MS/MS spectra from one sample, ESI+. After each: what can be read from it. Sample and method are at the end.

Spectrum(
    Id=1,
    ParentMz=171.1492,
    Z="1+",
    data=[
    (72.0448,76.12,"C3H6NO+ loss of C6H13N"),
    (83.0859,25.78,"C6H11+ loss of C3H8N2O"),
    (89.0711,95.12,"C3H9N2O+ loss of C6H10"),
    (116.9720,56.15),
    (171.1493,100.00,"C9H19N2O+ (precursor)")
]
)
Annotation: Likely formula C9H18N2O ([M+H]+, ion C9H19N2O+). Observed at 10.5 min.
Chance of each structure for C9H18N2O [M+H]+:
3-Cyclohexyl-1,1-dimethylurea, CN(C)C(=O)NC1CCCCC1 (0.24)
not listed (0.76)

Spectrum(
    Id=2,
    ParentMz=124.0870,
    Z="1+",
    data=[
    (57.9353,1.02),
    (83.0606,4.87,"C4H7N2+ loss of C2H3N"),
    (84.0444,1.03),
    (84.0558,1.87,"C3H6N3+ loss of C3H4"),
    (107.0605,3.55,"C6H7N2+ loss of NH3"),
    (115.9641,0.57),
    (116.9721,3.42),
    (124.0871,100.00,"C6H10N3+ (precursor)")
]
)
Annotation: Ion formula C6H10N3+; adduct and structure open. Observed at 10.6 min.

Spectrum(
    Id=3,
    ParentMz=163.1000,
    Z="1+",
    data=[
    (105.0335,3.76),
    (122.0713,7.40,"C6H8N3+ loss of C2H3N"),
    (136.0867,3.95,"C7H10N3+ loss of HCN"),
    (140.0813,6.04),
    (163.0979,100.00,"C8H11N4+ (precursor)")
]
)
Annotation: Ion formula C8H11N4+; adduct and structure open. Observed at 10.6 min.

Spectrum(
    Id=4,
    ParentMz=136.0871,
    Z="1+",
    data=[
    (94.0651,4.53,"C6H8N+ loss of CH2N2"),
    (95.0606,7.56,"C5H7N2+ loss of C2H3N"),
    (96.0683,6.07),
    (107.0855,5.04),
    (109.0762,49.12,"C6H9N2+ loss of HCN"),
    (136.0869,100.00,"C7H10N3+ (precursor)")
]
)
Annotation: Ion formula C7H10N3+; adduct and structure open. Observed at 11.0 min.

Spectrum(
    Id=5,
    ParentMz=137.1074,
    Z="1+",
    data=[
    (95.0611,4.07,"C5H7N2+ loss of C3H6"),
    (96.0808,3.12,"C6H10N+ loss of C2H3N"),
    (109.0762,13.09,"C6H9N2+ loss of C2H4"),
    (137.1073,100.00,"C8H13N2+ (precursor)")
]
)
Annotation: Likely formula C8H12N2 ([M+H]+, ion C8H13N2+). Observed at 11.4 min.
Chance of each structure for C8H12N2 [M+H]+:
2-cyclobutyl-1-methylimidazole, Cn1ccnc1C1CCC1 (0.22)
1-methyl-4,5,6,7-tetrahydrobenzimidazole, Cn1cnc2c1CCCC2 (0.05)
5-cyclobutyl-1-methylpyrazole, Cn1nccc1C1CCC1 (0.03)
not listed (0.70)

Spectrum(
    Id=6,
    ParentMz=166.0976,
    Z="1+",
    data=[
    (83.0606,26.07,"C4H7N2+ loss of C4H5NO"),
    (107.0604,7.39,"C6H7N2+ loss of C2H5NO"),
    (115.9642,19.46),
    (116.9720,6.41),
    (124.0870,100.00,"C6H10N3+ loss of C2H2O"),
    (125.0711,12.60,"C6H9N2O+ loss of C2H3N"),
    (125.0821,29.66),
    (125.0905,4.53),
    (148.0869,25.15,"C8H10N3+ loss of H2O"),
    (149.0709,22.63,"C8H9N2O+ loss of NH3"),
    (149.0823,6.81),
    (166.0974,67.33,"C8H12N3O+ (precursor)")
]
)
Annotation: Likely formula C8H11N3O ([M+H]+, ion C8H12N3O+). Observed at 11.7 min.
Chance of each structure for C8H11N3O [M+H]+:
N-(2,5-dimethylpyrimidin-4-yl)acetamide, CC(=O)Nc1nc(C)ncc1C (in silico) (0.09)
CC(=O)Nc1cnc(C)nc1C (in silico) (0.04)
CC(=O)Nc1nc(C)cnc1C (in silico) (0.04)
not listed (0.83)

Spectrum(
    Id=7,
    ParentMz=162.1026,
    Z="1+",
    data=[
    (80.0498,0.51,"C5H6N+ loss of C4H6N2"),
    (94.0653,0.57,"C6H8N+ loss of C3H4N2"),
    (95.0602,0.56,"C5H7N2+ loss of C4H5N"),
    (111.9685,1.82),
    (120.0810,0.94,"C8H10N+ loss of CH2N2"),
    (121.0762,3.77,"C7H9N2+ loss of C2H3N"),
    (122.0714,7.48,"C6H8N3+ loss of C3H4"),
    (122.0841,2.16,"C7H10N2+•"),
    (122.0961,0.53,"C8H12N+ loss of CN2"),
    (123.0791,1.19,"C6H9N3+•"),
    (134.0713,0.55,"C7H8N3+ loss of C2H4"),
    (135.0916,1.54,"C8H11N2+ loss of HCN"),
    (136.0872,1.83,"C7H10N3+ loss of C2H2"),
    (140.0819,3.12),
    (145.0759,1.07,"C9H9N2+ loss of NH3"),
    (146.0718,0.74,"C8H8N3+ loss of CH4"),
    (146.0956,0.51),
    (147.0789,1.46,"C8H9N3+•"),
    (162.1026,100.00,"C9H12N3+ (precursor)")
]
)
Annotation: Ion formula C9H12N3+; adduct and structure open. Observed at 11.8 min.

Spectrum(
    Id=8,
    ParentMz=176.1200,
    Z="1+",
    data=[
    (94.0652,1.36,"C6H8N+ loss of C4H6N2"),
    (95.0604,2.08,"C5H7N2+ loss of C5H7N"),
    (108.0802,1.12,"C7H10N+ loss of C3H4N2"),
    (109.0761,1.51,"C6H9N2+ loss of C4H5N"),
    (118.0650,1.48,"C8H8N+ loss of C2H6N2"),
    (124.0867,0.54,"C6H10N3+ loss of C4H4"),
    (133.0761,1.28,"C8H9N2+ loss of C2H5N"),
    (134.0711,3.09,"C7H8N3+ loss of C3H6"),
    (134.0964,1.41,"C9H12N+ loss of CH2N2"),
    (135.0551,1.40),
    (135.0657,0.67),
    (135.0918,7.14,"C8H11N2+ loss of C2H3N"),
    (136.0869,9.72,"C7H10N3+ loss of C3H4"),
    (136.0994,4.12,"C8H12N2+•"),
    (137.0948,1.90),
    (148.0870,3.10,"C8H10N3+ loss of C2H4"),
    (148.1122,1.94),
    (149.0714,0.60),
    (149.1072,1.76,"C9H13N2+ loss of HCN"),
    (150.1024,1.39,"C8H12N3+ loss of C2H2"),
    (154.0978,3.62),
    (158.0713,1.36),
    (159.0664,1.40),
    (159.0920,2.23,"C10H11N2+ loss of NH3"),
    (160.0870,1.38,"C9H10N3+ loss of CH4"),
    (160.1119,0.67),
    (161.0949,2.89,"C9H11N3+•"),
    (176.1184,100.00,"C10H14N3+ (precursor)")
]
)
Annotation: Ion formula C10H14N3+; adduct and structure open. Observed at 11.8 min.

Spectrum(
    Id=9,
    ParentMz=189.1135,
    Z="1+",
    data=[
    (106.9043,1.37),
    (107.0604,8.22,"C6H7N2+ loss of C4H6N2"),
    (108.0553,1.44,"C5H6N3+ loss of C5H7N"),
    (123.9644,1.36),
    (125.0706,1.26),
    (147.0919,7.09,"C9H11N2+ loss of CH2N2"),
    (148.0871,17.26,"C8H10N3+ loss of C2H3N"),
    (149.0708,6.23),
    (149.0822,5.08,"C7H9N4+ loss of C3H4"),
    (149.1074,2.40,"C9H13N2+ loss of CN2"),
    (161.1074,2.46),
    (162.1026,3.93,"C9H12N3+ loss of HCN"),
    (171.0918,3.27),
    (172.0869,30.22,"C10H10N3+ loss of NH3"),
    (173.0824,3.95,"C9H9N4+ loss of CH4"),
    (189.1135,100.00,"C10H13N4+ (precursor)")
]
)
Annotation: Ion formula C10H13N4+; adduct and structure open. May be an in-source fragment. Observed at 11.8 min.

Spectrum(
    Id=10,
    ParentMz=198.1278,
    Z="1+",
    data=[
    (60.0449,4.55),
    (83.0858,8.84,"C6H11+"),
    (91.0543,100.00,"C7H7+"),
    (156.1749,11.99),
    (181.1014,5.11,"C14H13+ loss of NH3"),
    (198.1278,19.35,"C14H16N+ (precursor)")
]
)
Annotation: Ion formula C14H16N+; adduct and structure open. Observed at 11.8 min.

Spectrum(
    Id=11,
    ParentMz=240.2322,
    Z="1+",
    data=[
    (52.8954,1.91),
    (55.0548,14.34,"C4H7+"),
    (57.0704,5.09,"C4H9+"),
    (58.0657,4.53,"C3H8N+"),
    (60.0448,28.59,"C2H6NO+"),
    (69.0702,36.72,"C5H9+"),
    (71.0860,5.20,"C5H11+"),
    (83.0857,30.20,"C6H11+"),
    (85.1017,9.10,"C6H13+"),
    (89.0605,2.53),
    (90.9767,27.42),
    (97.1012,25.44,"C7H13+"),
    (100.1119,2.34,"C6H14N+"),
    (111.1168,22.49,"C8H15+"),
    (125.1326,5.38,"C9H17+"),
    (135.9664,2.67),
    (181.1962,2.98,"C13H25+ loss of C2H5NO"),
    (198.2213,46.97,"C13H28N+ loss of C2H2O"),
    (199.0973,3.44),
    (235.8811,5.73),
    (236.7843,2.32),
    (240.2323,100.00,"C15H30NO+ (precursor)")
]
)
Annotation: Ion formula C15H30NO+; adduct and structure open. Observed at 11.8 min.

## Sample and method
Organism or sample type: Mus musculus
Mass spectrometer: Q Exactive
Study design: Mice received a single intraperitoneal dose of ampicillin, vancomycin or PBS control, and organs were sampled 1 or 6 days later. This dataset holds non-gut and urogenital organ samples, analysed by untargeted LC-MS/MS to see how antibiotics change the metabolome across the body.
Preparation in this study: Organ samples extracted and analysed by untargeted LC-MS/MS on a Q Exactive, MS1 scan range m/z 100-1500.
Sex: female
Material: lung
Study: ABX 3D Mouse Plates 22-28
Keywords: 3DMouse
